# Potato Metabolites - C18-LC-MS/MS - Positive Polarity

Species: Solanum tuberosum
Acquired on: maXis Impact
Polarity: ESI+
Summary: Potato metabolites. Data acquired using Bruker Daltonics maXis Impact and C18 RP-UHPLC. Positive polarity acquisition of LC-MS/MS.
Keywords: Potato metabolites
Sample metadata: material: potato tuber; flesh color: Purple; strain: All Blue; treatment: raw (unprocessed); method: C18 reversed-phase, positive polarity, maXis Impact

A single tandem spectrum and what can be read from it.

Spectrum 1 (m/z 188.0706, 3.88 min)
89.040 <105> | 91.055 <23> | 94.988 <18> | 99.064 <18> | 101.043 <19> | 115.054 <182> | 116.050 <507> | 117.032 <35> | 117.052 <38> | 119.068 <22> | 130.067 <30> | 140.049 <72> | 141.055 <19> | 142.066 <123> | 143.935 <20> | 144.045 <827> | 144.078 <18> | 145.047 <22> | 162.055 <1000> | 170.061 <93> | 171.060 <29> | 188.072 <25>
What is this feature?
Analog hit: 1-oxo-1,2-dihydroisoquinoline-3-carboxylic acid | O=C(O)c1cc2ccccc2c(=O)[nH]1 | [M+H]+ | delta -1.9793 | +CH2 -O. That gives C11H9NO2 ([M+H]+). The scaffold is a hypothesis.
Fragment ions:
- 115.054 C9H7+ (C2H3NO2 lost)
- 116.050 C8H6N+ (C3H4O2 lost)
- 142.066 C10H8N+ (CH2O2 lost)
- 144.045 C9H6NO+ (C2H4O lost)
- 162.055 C9H8NO2+ (C2H2 lost)
- 188.072 precursor
